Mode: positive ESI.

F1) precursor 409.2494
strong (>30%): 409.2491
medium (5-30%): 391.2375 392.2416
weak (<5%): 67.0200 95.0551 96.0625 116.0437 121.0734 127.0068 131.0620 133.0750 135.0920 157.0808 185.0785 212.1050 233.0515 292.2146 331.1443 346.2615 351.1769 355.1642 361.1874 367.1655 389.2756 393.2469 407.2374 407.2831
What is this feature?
Ion formula C25H33N2O3+; adduct and structure open. (p = 0.97). Elutes at 4.0 min.
Peak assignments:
m/z 391.2375 C25H31N2O2+ (loss of H2O)
m/z 409.2491 C25H33N2O3+ (precursor)

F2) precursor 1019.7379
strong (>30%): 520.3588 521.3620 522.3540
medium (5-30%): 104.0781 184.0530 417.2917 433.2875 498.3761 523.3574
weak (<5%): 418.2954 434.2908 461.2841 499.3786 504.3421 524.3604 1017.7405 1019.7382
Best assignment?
No confident match or formula. Elutes at 5.1 min.

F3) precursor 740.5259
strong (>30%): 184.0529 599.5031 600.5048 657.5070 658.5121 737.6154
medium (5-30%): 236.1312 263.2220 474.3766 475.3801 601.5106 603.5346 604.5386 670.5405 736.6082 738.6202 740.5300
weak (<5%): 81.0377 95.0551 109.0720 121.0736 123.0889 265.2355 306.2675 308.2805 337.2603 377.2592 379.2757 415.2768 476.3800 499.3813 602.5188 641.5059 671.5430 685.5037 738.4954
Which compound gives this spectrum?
[M+H]+ of PE 36:4, C41H74NO8P (rule-based lipid annotation). Elutes at 6.1 min.
Peak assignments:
m/z 263.2220 C14H31O4+
m/z 475.3801 C30H51O4+
m/z 599.5031 C39H67O4+
m/z 603.5346 C39H71O4+
m/z 740.5300 C41H75NO8P+ (precursor)

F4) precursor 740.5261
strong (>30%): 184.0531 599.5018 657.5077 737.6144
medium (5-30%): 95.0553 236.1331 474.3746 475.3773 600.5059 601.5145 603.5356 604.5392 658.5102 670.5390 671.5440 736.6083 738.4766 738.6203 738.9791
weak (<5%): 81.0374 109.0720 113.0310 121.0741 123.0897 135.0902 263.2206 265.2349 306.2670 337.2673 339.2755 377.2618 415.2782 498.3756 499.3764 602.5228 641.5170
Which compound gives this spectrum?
Level 3: PE 36:4 | C41H74NO8P | [M+H]+. Elutes at 6.2 min.
Peak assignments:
m/z 263.2206 C14H31O4+
m/z 475.3773 C30H51O4+
m/z 599.5018 C39H67O4+
m/z 603.5356 C39H71O4+

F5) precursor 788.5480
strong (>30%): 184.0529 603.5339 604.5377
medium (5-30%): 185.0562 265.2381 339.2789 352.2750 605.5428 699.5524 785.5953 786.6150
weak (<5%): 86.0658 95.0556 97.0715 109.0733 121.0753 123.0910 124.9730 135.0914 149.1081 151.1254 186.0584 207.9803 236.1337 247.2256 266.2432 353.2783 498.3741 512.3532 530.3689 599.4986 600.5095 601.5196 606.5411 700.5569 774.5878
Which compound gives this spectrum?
Level 3: PS 36:2 | C42H78NO10P | [M+H]+. Only the total of carbons and double bonds is known. Elutes at 6.5 min.
Peak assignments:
m/z 600.5095 C35H71NO4P+
m/z 603.5339 C39H71O4+

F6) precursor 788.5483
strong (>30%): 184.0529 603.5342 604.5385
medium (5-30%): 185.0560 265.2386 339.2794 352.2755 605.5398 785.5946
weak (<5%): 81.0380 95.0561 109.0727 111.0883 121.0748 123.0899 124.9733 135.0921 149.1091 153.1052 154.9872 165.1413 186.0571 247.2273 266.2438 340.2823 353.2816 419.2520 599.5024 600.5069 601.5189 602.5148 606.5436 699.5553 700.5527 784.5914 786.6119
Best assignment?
Level 3: PS 36:2 | C42H78NO10P | [M+H]+. Elutes at 6.6 min.
Peak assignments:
m/z 603.5342 C39H71O4+

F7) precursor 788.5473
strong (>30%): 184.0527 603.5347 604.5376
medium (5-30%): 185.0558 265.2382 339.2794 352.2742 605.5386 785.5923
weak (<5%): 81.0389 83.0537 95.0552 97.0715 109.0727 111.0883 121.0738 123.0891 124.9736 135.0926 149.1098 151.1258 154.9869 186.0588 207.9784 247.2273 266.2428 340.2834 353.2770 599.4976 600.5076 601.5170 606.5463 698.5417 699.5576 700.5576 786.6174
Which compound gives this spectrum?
Level 3: PS 36:2 | C42H78NO10P | [M+H]+. Elutes at 6.6 min.
Peak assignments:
m/z 603.5347 C39H71O4+

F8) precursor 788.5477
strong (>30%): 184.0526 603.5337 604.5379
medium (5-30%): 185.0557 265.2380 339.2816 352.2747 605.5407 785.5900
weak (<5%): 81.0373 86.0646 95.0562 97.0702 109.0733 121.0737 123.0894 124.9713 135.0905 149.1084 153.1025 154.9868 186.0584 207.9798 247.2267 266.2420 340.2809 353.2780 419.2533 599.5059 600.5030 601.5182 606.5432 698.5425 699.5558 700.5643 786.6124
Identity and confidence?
phosphatidylserine; PS 36:2; C42H78NO10P; [M+H]+. Elutes at 6.7 min.
Peak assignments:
m/z 603.5337 C39H71O4+

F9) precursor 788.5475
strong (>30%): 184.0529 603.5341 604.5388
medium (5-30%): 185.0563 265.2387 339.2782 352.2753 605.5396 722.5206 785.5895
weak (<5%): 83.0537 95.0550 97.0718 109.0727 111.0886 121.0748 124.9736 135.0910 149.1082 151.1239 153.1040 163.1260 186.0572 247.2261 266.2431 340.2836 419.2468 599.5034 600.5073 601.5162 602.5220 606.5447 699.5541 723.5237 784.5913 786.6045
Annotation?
Fragments are those of a phosphatidylserine. Mass fits PS 36:2, C42H78NO10P, as [M+H]+. Elutes at 6.7 min.
Peak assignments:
m/z 603.5341 C39H71O4+

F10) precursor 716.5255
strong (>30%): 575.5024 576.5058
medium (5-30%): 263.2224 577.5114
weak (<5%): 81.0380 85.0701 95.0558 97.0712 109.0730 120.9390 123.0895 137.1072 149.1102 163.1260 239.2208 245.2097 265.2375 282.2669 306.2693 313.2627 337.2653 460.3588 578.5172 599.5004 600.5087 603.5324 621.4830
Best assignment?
Lipid: PE 34:2 (C39H74NO8P, [M+H]+). Sum composition; the individual chains are not resolved. Elutes at 6.8 min.
Peak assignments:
m/z 263.2224 C14H31O4+
m/z 575.5024 C37H67O4+
m/z 621.4830 C34H70O7P+ (loss of C5H5NO)

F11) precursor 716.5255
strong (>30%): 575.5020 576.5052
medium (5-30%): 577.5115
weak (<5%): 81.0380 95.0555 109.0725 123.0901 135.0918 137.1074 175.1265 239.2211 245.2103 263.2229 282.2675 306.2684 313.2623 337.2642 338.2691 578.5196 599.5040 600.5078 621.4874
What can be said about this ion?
PE 34:2, C39H74NO8P, [M+H]+; phosphatidylethanolamine by its class-specific fragments. Elutes at 6.8 min.
Peak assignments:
m/z 263.2229 C14H31O4+
m/z 575.5020 C37H67O4+

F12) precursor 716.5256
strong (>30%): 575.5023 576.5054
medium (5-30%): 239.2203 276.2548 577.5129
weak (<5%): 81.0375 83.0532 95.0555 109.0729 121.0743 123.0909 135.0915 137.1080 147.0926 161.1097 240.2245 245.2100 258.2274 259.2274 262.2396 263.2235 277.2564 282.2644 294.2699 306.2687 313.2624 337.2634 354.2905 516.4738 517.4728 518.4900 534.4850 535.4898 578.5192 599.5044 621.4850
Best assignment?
Level 3: PE 34:2 | C39H74NO8P | [M+H]+. Elutes at 6.9 min.
Peak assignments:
m/z 276.2548 C15H34NO3+
m/z 575.5023 C37H67O4+

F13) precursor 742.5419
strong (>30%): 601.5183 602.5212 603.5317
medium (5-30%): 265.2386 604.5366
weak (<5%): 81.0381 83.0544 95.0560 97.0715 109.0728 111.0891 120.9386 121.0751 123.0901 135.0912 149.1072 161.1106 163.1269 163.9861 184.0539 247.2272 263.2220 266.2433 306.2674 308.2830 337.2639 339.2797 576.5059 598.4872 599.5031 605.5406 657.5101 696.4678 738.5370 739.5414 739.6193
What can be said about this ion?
phosphatidylethanolamine; PE 36:3; C41H76NO8P; [M+H]+. Sum composition; the individual chains are not resolved. Elutes at 6.9 min.
Peak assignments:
m/z 263.2220 C14H31O4+
m/z 601.5183 C39H69O4+
m/z 603.5317 C39H71O4+

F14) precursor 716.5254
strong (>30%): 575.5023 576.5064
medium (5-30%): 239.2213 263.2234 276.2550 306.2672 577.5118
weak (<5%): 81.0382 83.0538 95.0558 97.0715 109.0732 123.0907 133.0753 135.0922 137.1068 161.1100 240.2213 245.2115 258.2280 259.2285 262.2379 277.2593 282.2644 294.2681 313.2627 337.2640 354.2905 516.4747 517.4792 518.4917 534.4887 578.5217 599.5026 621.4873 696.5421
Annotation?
[M+H]+ of PE 34:2, C39H74NO8P (rule-based lipid annotation). Sum composition; the individual chains are not resolved. Elutes at 6.9 min.
Peak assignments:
m/z 575.5023 C37H67O4+

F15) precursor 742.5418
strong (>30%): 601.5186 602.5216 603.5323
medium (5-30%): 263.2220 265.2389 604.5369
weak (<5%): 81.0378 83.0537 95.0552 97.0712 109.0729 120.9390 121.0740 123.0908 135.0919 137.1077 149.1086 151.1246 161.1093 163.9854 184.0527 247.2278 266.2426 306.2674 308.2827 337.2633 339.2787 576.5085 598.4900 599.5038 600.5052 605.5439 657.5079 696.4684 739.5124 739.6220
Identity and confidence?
Fragments are those of a phosphatidylethanolamine. Mass fits PE 36:3, C41H76NO8P, as [M+H]+. Elutes at 6.9 min.
Peak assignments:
m/z 263.2220 C14H31O4+
m/z 601.5186 C39H69O4+
m/z 603.5323 C39H71O4+

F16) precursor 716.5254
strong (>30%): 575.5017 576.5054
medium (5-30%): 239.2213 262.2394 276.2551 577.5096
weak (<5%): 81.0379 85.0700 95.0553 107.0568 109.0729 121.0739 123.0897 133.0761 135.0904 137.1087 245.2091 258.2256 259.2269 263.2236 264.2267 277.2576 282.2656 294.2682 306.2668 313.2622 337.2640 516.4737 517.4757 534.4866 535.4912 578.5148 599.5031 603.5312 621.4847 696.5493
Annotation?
PE 34:2, C39H74NO8P, [M+H]+; phosphatidylethanolamine by its class-specific fragments. Elutes at 7.0 min.
Peak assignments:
m/z 575.5017 C37H67O4+

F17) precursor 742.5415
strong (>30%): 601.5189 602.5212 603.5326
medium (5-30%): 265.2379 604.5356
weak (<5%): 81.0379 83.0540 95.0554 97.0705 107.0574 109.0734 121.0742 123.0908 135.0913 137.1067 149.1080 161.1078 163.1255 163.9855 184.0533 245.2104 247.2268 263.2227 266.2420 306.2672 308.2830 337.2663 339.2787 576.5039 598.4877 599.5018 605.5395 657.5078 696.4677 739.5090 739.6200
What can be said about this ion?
Level 3: PE 36:3 | C41H76NO8P | [M+H]+. Only the total of carbons and double bonds is known. Elutes at 7.0 min.
Peak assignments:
m/z 263.2227 C14H31O4+
m/z 601.5189 C39H69O4+
m/z 603.5326 C39H71O4+

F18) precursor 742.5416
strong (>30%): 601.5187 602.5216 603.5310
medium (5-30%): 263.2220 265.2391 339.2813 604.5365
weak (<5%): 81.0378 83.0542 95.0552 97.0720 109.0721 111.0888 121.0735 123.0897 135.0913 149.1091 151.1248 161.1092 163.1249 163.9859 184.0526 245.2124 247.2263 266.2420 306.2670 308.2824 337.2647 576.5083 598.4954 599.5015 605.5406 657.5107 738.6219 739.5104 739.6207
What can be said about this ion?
Fragments are those of a phosphatidylethanolamine. Mass fits PE 36:3, C41H76NO8P, as [M+H]+. Elutes at 7.0 min.
Peak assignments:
m/z 263.2220 C14H31O4+
m/z 601.5187 C39H69O4+

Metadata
Organism: Amanita silvicola
MS platform: impact HD
Extract: methanol
Setting: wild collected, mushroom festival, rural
Material: mushroom fruiting body tissue
Study: Mount Pisgah Mushrooms 2019 Samples
